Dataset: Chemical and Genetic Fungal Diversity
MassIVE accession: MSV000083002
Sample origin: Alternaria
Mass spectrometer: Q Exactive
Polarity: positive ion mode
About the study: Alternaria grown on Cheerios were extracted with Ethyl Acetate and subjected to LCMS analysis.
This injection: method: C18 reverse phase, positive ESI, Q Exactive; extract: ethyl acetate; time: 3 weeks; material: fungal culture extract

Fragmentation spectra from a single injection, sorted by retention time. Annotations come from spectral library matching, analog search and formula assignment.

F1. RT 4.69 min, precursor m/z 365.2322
365.2318 34 C21H33O5+ precursor
347.2213 72 C21H31O4+ (H2O lost)
347.0551 41
334.0472 28
329.2110 79 C21H29O3+ (2 H2O lost)
319.0601 97
311.2003 27 C21H27O2+ (3 H2O lost)
189.1639 42 C14H21+ (C7H12O5 lost)
177.1638 65 C13H21+ (C8H12O5 lost)
175.0755 100 C11H11O2+ (C10H22O3 lost)
147.1169 23 C11H15+
145.1012 22 C11H13+
141.0548 27 C7H9O3+
135.1169 21 C10H15+
123.0441 35 C7H7O2+
121.1013 47
119.0855 25 C9H11+
109.1013 37 C8H13+
107.0856 32 C8H11+
95.0856 36 C7H11+
81.0700 32 C6H9+
69.0700 27 C5H9+
C21H33O5+; most likely C21H32O5 as [M+H]+. No structure assigned.

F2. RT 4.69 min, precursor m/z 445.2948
445.2950 44 C27H41O5+ precursor
428.2881 6
427.2840 35 C27H39O4+ (H2O lost)
426.2723 4
410.2769 18
409.2736 100 C27H37O3+ (2 H2O lost)
391.2630 17 C27H35O2+ (3 H2O lost)
341.2112 6 C22H29O3+ (C5H12O2 lost)
313.2162 22 C21H29O2+ (C6H12O3 lost)
297.2207 4 C21H29O+ (C6H12O4 lost)
295.2054 4 C21H27O+ (C6H14O4 lost)
269.1902 15 C19H25O+ (C8H16O4 lost)
267.1744 11 C19H23O+ (C8H18O4 lost)
219.1744 6 C15H23O+
203.1432 6 C14H19O+
159.1168 5 C12H15+
145.1012 5 C11H13+
123.0805 7 C8H11O+
121.0649 4 C8H9O+
113.0597 4 C6H9O2+
101.0598 10 C5H9O2+
85.0648 5 C5H9O+
The ion is C27H41O5+.

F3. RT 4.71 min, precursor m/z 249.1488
249.1482 100 C15H21O3+ precursor
231.1728 7
231.1381 34 C15H19O2+ (H2O lost)
213.1278 8 C15H17O+ (2 H2O lost)
203.1433 16 C14H19O+ (CH2O2 lost)
201.1275 14 C14H17O+ (CH4O2 lost)
189.1641 9
175.0756 10 C11H11O2+ (C4H10O lost)
147.0806 7 C10H11O+ (C5H10O2 lost)
145.0649 58 C10H9O+ (C5H12O2 lost)
135.0807 5 C9H11O+ (C6H10O2 lost)
133.1013 7 C10H13+ (C5H8O3 lost)
121.1014 5
119.0857 7 C9H11+ (C6H10O3 lost)
109.1013 19 C8H13+ (C7H8O3 lost)
107.0856 5 C8H11+ (C7H10O3 lost)
105.0700 5 C8H9+ (C7H12O3 lost)
95.0856 8 C7H11+ (C8H10O3 lost)
93.0700 6 C7H9+ (C8H12O3 lost)
85.0285 5 C4H5O2+ (C11H16O lost)
81.0700 5 C6H9+ (C9H12O3 lost)
67.0544 5 C5H7+ (C10H14O3 lost)
The ion is C15H21O3+.

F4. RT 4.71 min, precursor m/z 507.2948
363.2170 19 C21H31O5+ (C7H12O3 lost)
346.2089 11
345.2060 89 C21H29O4+ (C7H14O4 lost)
327.1952 10 C21H27O3+ (C7H16O5 lost)
287.1645 10 C18H23O3+
275.1273 10 C16H19O4+
247.1329 100 C15H19O3+
219.1381 27 C14H19O2+
217.1225 17 C14H17O2+
215.1066 10 C14H15O2+
201.1282 9 C14H17O+
191.1068 23 C12H15O2+
189.0911 44 C12H13O2+
187.0755 12 C12H11O2+
173.1324 8 C13H17+
165.1277 9 C11H17O+
161.0963 15 C11H13O+
127.0754 48 C7H11O2+
109.0649 14 C7H9O+
81.0700 16 C6H9+
71.0856 10 C5H11+
71.0493 10 C4H7O+
The ion is C28H43O8+.

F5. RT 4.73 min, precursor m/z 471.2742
471.2766 33 C28H39O6+ precursor
453.2639 28 C28H37O5+ (H2O lost)
435.2526 14 C28H35O4+ (2 H2O lost)
383.1851 14 C23H27O5+ (C5H12O lost)
337.1796 12 C22H25O3+ (C6H14O3 lost)
327.1956 14 C21H27O3+ (C7H12O3 lost)
325.1801 16 C21H25O3+ (C7H14O3 lost)
297.1496 21 C19H21O3+ (C9H18O3 lost)
295.1340 19 C19H19O3+ (C9H20O3 lost)
279.1390 17 C19H19O2+ (C9H20O4 lost)
267.1388 15 C18H19O2+
251.1430 17 C18H19O+
175.0754 14 C11H11O2+
129.0910 20 C7H13O2+
121.1012 14
111.0805 44 C7H11O+
109.0649 16 C7H9O+
107.0856 13 C8H11+
97.0648 15 C6H9O+
83.0856 27 C6H11+
81.0699 16 C6H9+
71.0492 100 C4H7O+
The ion is C28H39O6+.

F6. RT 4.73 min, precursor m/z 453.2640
453.2635 24 C28H37O5+ precursor
435.2528 11 C28H35O4+ (H2O lost)
425.2691 8 C27H37O4+ (CO lost)
325.1798 12 C21H25O3+ (C7H12O2 lost)
323.1646 7 C21H23O3+ (C7H14O2 lost)
297.1856 12 C20H25O2+ (C8H12O3 lost)
297.1491 9 C19H21O3+ (C9H16O2 lost)
295.1334 45 C19H19O3+ (C9H18O2 lost)
279.1387 10 C19H19O2+ (C9H18O3 lost)
267.1383 20 C18H19O2+ (C10H18O3 lost)
252.1146 12 C17H16O2+•
251.1435 12 C18H19O+
249.1275 11 C18H17O+
223.1120 9 C16H15O+
129.0910 19 C7H13O2+
111.0805 39 C7H11O+
83.0855 23 C6H11+
81.0700 7 C6H9+
71.0492 100 C4H7O+
69.0700 9 C5H9+
59.0494 7 C3H7O+
55.0546 7 C4H7+
The ion is C28H37O5+.

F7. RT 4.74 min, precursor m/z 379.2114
379.2114 92 C21H31O6+ precursor
361.2005 100 C21H29O5+ (H2O lost)
343.2275 54
343.1900 93 C21H27O4+ (2 H2O lost)
329.0442 62
325.1801 56 C21H25O3+ (3 H2O lost)
315.1954 52 C20H27O3+ (CH2O2 + H2O lost)
297.1850 47 C20H25O2+ (CH6O4 lost)
229.1586 45 C16H21O+ (C5H10O5 lost)
221.1535 78 C14H21O2+ (C7H10O4 lost)
203.1431 46 C14H19O+ (C7H12O5 lost)
189.1638 55 C14H21+ (C7H10O6 lost)
187.1481 49 C14H19+ (C7H12O6 lost)
147.1169 60 C11H15+
145.1012 56 C11H13+
133.1013 52 C10H13+
123.0441 64 C7H7O2+
121.1012 51
119.0856 91 C9H11+
109.1012 91 C8H13+
107.0855 47 C8H11+
69.0700 73 C5H9+
The ion is C21H31O6+.

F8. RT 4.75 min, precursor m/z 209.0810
209.0808 100 C11H13O4+ precursor
192.0738 6
191.0703 88 C11H11O3+ (H2O lost)
181.0860 22 C10H13O3+ (CO lost)
167.1067 5
167.0703 2
163.0753 23 C10H11O2+ (CH2O2 lost)
154.0499 3
151.0391 3
143.9969 2
139.0754 3
84.9597 5
C11H13O4+; most likely C11H12O4 as [M+H]+. No structure assigned.
Possible structures for C11H12O4 [M+H]+ (probability): 0.06 6-Methoxymellein, COc1cc(O)c2c(c1)CC(C)OC2=O | 0.04 Monaschromone, Cc1c(O)cc2c(c1O)C(=O)OC(C)C2 | 0.03 2,4-dihydroxy-3-methyl-6-(2-oxopropyl)benzaldehyde, CC(=O)Cc1cc(O)c(C)c(O)c1C=O | 0.87 something else

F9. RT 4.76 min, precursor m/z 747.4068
386.2018 14
385.1984 100 C21H30NaO5+
245.1513 15 C14H22NaO2+
163.0365 4
The ion is C42H60NaO10+. Likely class: Naphthopyrans.

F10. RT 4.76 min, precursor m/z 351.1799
351.1788 7 C19H27O6+ precursor
259.2060 3
232.1415 5
231.1380 53 C15H19O2+ (C4H8O4 lost)
214.1309 9
213.1275 100 C15H17O+ (C4H10O5 lost)
203.1431 6 C14H19O+ (C5H8O5 lost)
185.1326 4
175.0754 12 C11H11O2+ (C8H16O4 lost)
147.1169 3
145.1014 3
145.0649 13 C10H9O+
133.1013 3
121.1013 4
119.0856 3
109.1012 5 C8H13+
107.0856 3
103.0390 7 C4H7O3+
95.0856 3
93.0700 3
85.0285 3
81.0700 3
C19H27O6+; most likely C19H26O6 as [M+H]+. No structure assigned.

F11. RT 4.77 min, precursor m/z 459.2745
459.2735 46 C27H39O6+ precursor
442.2664 20
441.2629 100 C27H37O5+ (H2O lost)
424.2553 11
423.2522 52 C27H35O4+ (2 H2O lost)
405.2417 28 C27H33O3+ (3 H2O lost)
383.2217 38 C24H31O4+ (C3H8O2 lost)
365.2107 17 C24H29O3+ (C3H10O3 lost)
327.1957 10 C21H27O3+ (C6H12O3 lost)
311.2006 29 C21H27O2+ (C6H12O4 lost)
282.1572 9
281.1537 60 C19H21O2+ (C8H18O4 lost)
263.1435 7
189.0911 16 C12H13O2+
123.0805 11 C8H11O+
113.0597 79 C6H9O2+
95.0856 8 C7H11+
95.0492 27 C6H7O+
85.0648 84 C5H9O+
71.0493 10 C4H7O+
67.0544 25 C5H7+
55.0182 10 C3H3O+
The ion is C27H39O6+.

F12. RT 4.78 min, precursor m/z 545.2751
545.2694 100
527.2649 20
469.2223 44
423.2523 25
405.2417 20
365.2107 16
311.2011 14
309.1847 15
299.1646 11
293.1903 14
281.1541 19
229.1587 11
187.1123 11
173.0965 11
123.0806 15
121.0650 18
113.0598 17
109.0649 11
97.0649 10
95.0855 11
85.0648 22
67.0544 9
No confident match or formula.

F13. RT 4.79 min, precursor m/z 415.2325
415.2290 24
391.1425 5
379.2120 6
361.2012 10
358.2124 12 C20H28N3O3+ (C2H3NO lost)
330.1810 15 C18H24N3O3+ (C4H7NO lost)
313.1746 8
312.1707 67 C18H22N3O2+ (C4H9NO2 lost)
302.1504 19 C16H20N3O3+ (C6H11NO lost)
300.1266 6
256.1810 24 C16H22N3+ (C6H9NO4 lost)
238.1551 12 C12H20N3O2+ (C10H11NO2 lost)
217.0974 17 C12H13N2O2+ (C10H18N2O2 lost)
199.1444 19 C10H19N2O2+
189.1022 13 C11H13N2O+
171.1493 27 C9H19N2O+
132.0809 10 C9H10N+
115.0867 6 C5H11N2O+
109.1013 7
86.0965 7 C5H12N+
69.0700 5 C5H9+
58.0655 100 C3H8N+
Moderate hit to Tentoxin, CC(C)CC1NC(=O)C(C)N(C)C(=O)CNC(=O)C(=Cc2ccccc2)N(C)C1=O; C22H30N4O4 as [M+H]+. The formula is firmer than the structure.

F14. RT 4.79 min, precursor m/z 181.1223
181.1222 100 C11H17O2+ precursor
164.0700 7
163.1117 25 C11H15O+ (H2O lost)
163.0751 13
145.1012 13 C11H13+ (2 H2O lost)
139.0755 11 C8H11O2+ (C3H6 lost)
137.1326 10 C10H17+ (CO2 lost)
135.1169 25 C10H15+ (CH2O2 lost)
135.0807 18 C9H11O+ (C2H6O lost)
125.0598 17 C7H9O2+ (C4H8 lost)
122.0603 7
121.1012 44
121.0649 14 C8H9O+ (C3H8O lost)
111.0805 6 C7H11O+ (C4H6O lost)
111.0441 38 C6H7O2+ (C5H10 lost)
107.0856 22 C8H11+ (C3H6O2 lost)
95.0856 13 C7H11+ (C4H6O2 lost)
95.0492 7 C6H7O+ (C5H10O lost)
93.0699 16 C7H9+ (C4H8O2 lost)
83.0491 7 C5H7O+ (C6H10O lost)
81.0700 8 C6H9+ (C5H8O2 lost)
57.0702 6 C4H9+ (C7H8O2 lost)
The ion is C11H17O2+.

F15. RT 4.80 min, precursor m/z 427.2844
427.2839 33 C27H39O4+ precursor
410.2771 19
409.2736 100 C27H37O3+ (H2O lost)
391.2632 10 C27H35O2+ (2 H2O lost)
341.2113 4 C22H29O3+ (C5H10O lost)
314.2197 4
313.2162 25 C21H29O2+ (C6H10O2 lost)
285.1851 4 C19H25O2+ (C8H14O2 lost)
267.1744 6 C19H23O+ (C8H16O3 lost)
229.1587 26 C16H21O+ (C11H18O3 lost)
227.1432 4 C16H19O+
211.1483 4 C16H19+
187.1484 4
179.1067 12 C11H15O2+
165.0911 10 C10H13O2+
137.0962 7 C9H13O+
123.0805 8 C8H11O+
121.0649 15 C8H9O+
109.1013 4
109.0648 5 C7H9O+
95.0855 4 C7H11+
95.0492 3
The ion is C27H39O4+.

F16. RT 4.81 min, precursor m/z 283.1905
265.1796 51 C16H25O3+ (H2O lost)
247.1694 64 C16H23O2+ (2 H2O lost)
207.1379 18 C13H19O2+ (C3H8O2 lost)
201.1638 16 C15H21+ (CH6O4 lost)
191.1069 21
187.1482 47 C14H19+ (C2H8O4 lost)
179.1068 16 C11H15O2+ (C5H12O2 lost)
177.0904 16
159.1168 36
147.1168 34 C11H15+ (C5H12O4 lost)
145.1012 34 C11H13+ (C5H14O4 lost)
133.1012 20 C10H13+ (C6H14O4 lost)
123.1169 33 C9H15+ (C7H12O4 lost)
121.1013 16
119.0857 20 C9H11+ (C7H16O4 lost)
111.1169 66 C8H15+ (C8H12O4 lost)
109.1012 52 C8H13+ (C8H14O4 lost)
107.0855 25 C8H11+ (C8H16O4 lost)
95.0856 25 C7H11+ (C9H16O4 lost)
93.0699 16 C7H9+ (C9H18O4 lost)
81.0699 22 C6H9+
69.0700 100 C5H9+
C16H27O4+; most likely C16H26O4 as [M+H]+. No structure assigned.

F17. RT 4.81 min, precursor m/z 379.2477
361.2382 58 C22H33O4+ (H2O lost)
361.1992 13
344.2298 14
343.2267 100 C22H31O3+ (2 H2O lost)
311.2005 30 C21H27O2+ (CH8O3 lost)
293.1902 19 C21H25O+ (CH10O4 lost)
263.1643 13 C16H23O3+ (C6H12O2 lost)
235.1327 20 C14H19O3+ (C8H16O2 lost)
225.1274 17
189.1639 65 C14H21+ (C8H14O5 lost)
187.1482 40 C14H19+ (C8H16O5 lost)
155.0703 49 C8H11O3+
147.1169 22 C11H15+
145.1012 25 C11H13+
133.1013 17 C10H13+
125.0598 15 C7H9O2+
123.0441 70 C7H7O2+
121.1012 40
119.0856 28 C9H11+
109.1013 37 C8H13+
95.0856 13 C7H11+
95.0492 48 C6H7O+
The ion is C22H35O5+.

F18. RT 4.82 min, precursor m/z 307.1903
307.1910 69 C18H27O4+ precursor
289.1802 23 C18H25O3+ (H2O lost)
271.1696 15 C18H23O2+ (2 H2O lost)
161.0962 34 C11H13O+ (C7H14O3 lost)
145.1012 8 C11H13+ (C7H14O4 lost)
143.0857 7 C11H11+ (C7H16O4 lost)
137.0961 14 C9H13O+ (C9H14O3 lost)
137.0598 100 C8H9O2+ (C10H18O2 lost)
133.1013 17 C10H13+ (C8H14O4 lost)
121.0648 15 C8H9O+ (C10H18O3 lost)
119.0856 21 C9H11+ (C9H16O4 lost)
117.0699 7 C9H9+ (C9H18O4 lost)
109.0649 56 C7H9O+ (C11H18O3 lost)
105.0700 8 C8H9+
97.0649 13 C6H9O+
95.0856 14 C7H11+
95.0491 9 C6H7O+
93.0700 17 C7H9+
91.0543 8 C7H7+
85.0648 19 C5H9O+
81.0700 16 C6H9+
79.0543 10 C6H7+
The ion is C18H27O4+.

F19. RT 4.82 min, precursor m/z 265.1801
265.1797 100 C16H25O3+ precursor
247.1692 42 C16H23O2+ (H2O lost)
234.1490 31
229.1589 13 C16H21O+ (2 H2O lost)
219.1741 14 C15H23O+ (CH2O2 lost)
209.1169 11 C12H17O3+ (C4H8 lost)
207.1379 15 C13H19O2+ (C3H6O lost)
203.1069 9 C13H15O2+ (C3H10O lost)
193.1225 13 C12H17O2+ (C4H8O lost)
187.1482 23 C14H19+ (C2H6O3 lost)
181.0861 9 C10H13O3+ (C6H12 lost)
159.1169 13 C12H15+ (C4H10O3 lost)
147.1169 17 C11H15+ (C5H10O3 lost)
145.1013 13 C11H13+ (C5H12O3 lost)
139.0391 9 C7H7O3+ (C9H18 lost)
133.1013 12 C10H13+ (C6H12O3 lost)
121.1012 10
111.1169 56 C8H15+ (C8H10O3 lost)
109.1012 16 C8H13+ (C8H12O3 lost)
107.0856 10 C8H11+ (C8H14O3 lost)
95.0856 9 C7H11+ (C9H14O3 lost)
69.0700 72 C5H9+ (C11H16O3 lost)
The ion is C16H25O3+. Co-elutes with F16, which gives this ion as a fragment: possibly formed in the source.

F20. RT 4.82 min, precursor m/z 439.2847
439.2838 66 C28H39O4+ precursor
421.2737 28 C28H37O3+ (H2O lost)
403.2097 21
283.1695 28 C19H23O2+ (C9H16O2 lost)
281.1542 34 C19H21O2+ (C9H18O2 lost)
265.1588 19 C19H21O+ (C9H18O3 lost)
181.1588 29 C12H21O+
173.0964 27 C12H13O+
142.0265 57 C6H6O4+•
137.1326 100 C10H17+
123.1169 24 C9H15+
121.1012 36
111.0806 27 C7H11O+
109.1013 23 C8H13+
107.0856 35 C8H11+
95.0856 34 C7H11+
93.0699 20 C7H9+
83.0856 32 C6H11+
81.0700 36 C6H9+
71.0493 33 C4H7O+
70.0653 25
69.0700 29 C5H9+
Precursor ion composition C28H39O4+; no structure assigned.

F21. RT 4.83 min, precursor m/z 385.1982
385.1985 100 C21H30NaO5+ precursor
348.2228 1
338.2329 1
246.1550 4
245.1514 44 C14H22NaO2+ (C7H8O3 lost)
231.1365 1
163.0366 5 C7H8NaO3+
147.1169 1
145.1014 1
137.0577 2
133.1012 2
121.1012 2
119.0855 2
109.1013 2 C8H13+
107.0857 2
99.0805 1
95.0855 3 C7H11+
93.0700 2 C7H9+
85.0649 1
81.0700 2 C6H9+
69.0700 1
67.0543 1
C21H30NaO5+; most likely C21H30O5 as [M+Na]+. No structure assigned.

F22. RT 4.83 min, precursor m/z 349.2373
349.2372 100 C21H33O4+ precursor
331.2267 32 C21H31O3+ (H2O lost)
313.2163 27 C21H29O2+ (2 H2O lost)
295.2057 12 C21H27O+ (3 H2O lost)
251.1639 13 C15H23O3+ (C6H10O lost)
221.1172 42 C13H17O3+ (C8H16O lost)
213.1275 9
209.1901 28 C14H25O+ (C7H8O3 lost)
203.1068 17 C13H15O2+ (C8H18O2 lost)
191.1797 8 C14H23+ (C7H10O4 lost)
185.0963 15 C13H13O+ (C8H20O3 lost)
141.0547 23 C7H9O3+
135.1170 9 C10H15+
123.0441 32 C7H7O2+
121.1012 10
109.1012 26 C8H13+
107.0856 10 C8H11+
99.0805 14 C6H11O+
95.0856 24 C7H11+
95.0492 17 C6H7O+
85.0648 16 C5H9O+
81.0700 35 C6H9+
C21H33O4+; most likely C21H32O4 as [M+H]+. No structure assigned. Likely class: Prenol lipids.

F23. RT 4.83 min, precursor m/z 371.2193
371.2191 100 C21H32NaO4+ precursor
353.0392 1
232.1752 1
231.1720 13 C14H24NaO+ (C7H8O3 lost)
164.0395 1
163.0366 18 C7H8NaO3+
147.0652 5 C6H11O4+
129.0547 5 C6H9O3+
111.0441 3 C6H7O2+
101.0598 3 C5H9O2+
71.0856 1 C5H11+
57.0702 1 C4H9+
55.0545 1
C21H32NaO4+; most likely C21H32O4 as [M+Na]+. No structure assigned.

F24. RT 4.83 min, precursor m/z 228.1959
228.1962 24 C13H26NO2+ precursor
211.1694 16 C13H23O2+ (NH3 lost)
193.1588 41 C13H21O+ (H2O + NH3 lost)
175.1482 84 C13H19+ (2 H2O + NH3 lost)
151.1481 14 C11H19+ (C2H7NO2 lost)
147.1168 14 C11H15+ (C2H11NO2 lost)
137.0963 12
133.1012 21 C10H13+ (C3H13NO2 lost)
123.1168 10 C9H15+ (C4H11NO2 lost)
119.0856 17 C9H11+ (C4H15NO2 lost)
111.0805 13 C7H11O+ (C6H15NO lost)
109.1012 74 C8H13+ (C5H13NO2 lost)
107.0856 9 C8H11+ (C5H15NO2 lost)
97.1012 35 C7H13+ (C6H13NO2 lost)
97.0649 11 C6H9O+ (C7H17NO lost)
95.0856 100 C7H11+ (C6H15NO2 lost)
93.0700 13 C7H9+ (C6H17NO2 lost)
83.0855 45 C6H11+ (C7H15NO2 lost)
81.0700 40 C6H9+ (C7H17NO2 lost)
69.0700 21 C5H9+ (C8H17NO2 lost)
67.0544 26 C5H7+ (C8H19NO2 lost)
55.0546 16 C4H7+ (C9H19NO2 lost)
The ion is C13H26NO2+. Likely class: Fatty Acyls.

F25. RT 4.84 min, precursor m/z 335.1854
335.1850 100 C19H27O5+ precursor
317.1747 53 C19H25O4+ (H2O lost)
303.1592 24 C18H23O4+ (CH4O lost)
299.1643 17 C19H23O3+ (2 H2O lost)
285.1486 55 C18H21O3+ (CH6O2 lost)
267.1381 52 C18H19O2+ (CH8O3 lost)
257.1537 45 C17H21O2+ (C2H6O3 lost)
249.1273 17 C18H17O+ (CH10O4 lost)
239.1432 27 C17H19O+ (C2H8O4 lost)
225.1275 21 C16H17O+ (C3H10O4 lost)
221.1327 13 C17H17+ (C2H10O5 lost)
181.1224 58 C11H17O2+ (C8H10O3 lost)
179.1068 15 C11H15O2+ (C8H12O3 lost)
175.1118 16 C12H15O+ (C7H12O4 lost)
163.1118 82 C11H15O+ (C8H12O4 lost)
161.0961 31 C11H13O+ (C8H14O4 lost)
155.0703 37 C8H11O3+ (C11H16O2 lost)
145.1012 16 C11H13+ (C8H14O5 lost)
125.0597 13 C7H9O2+
123.0441 74 C7H7O2+
121.1013 26
95.0492 46 C6H7O+
The ion is C19H27O5+.
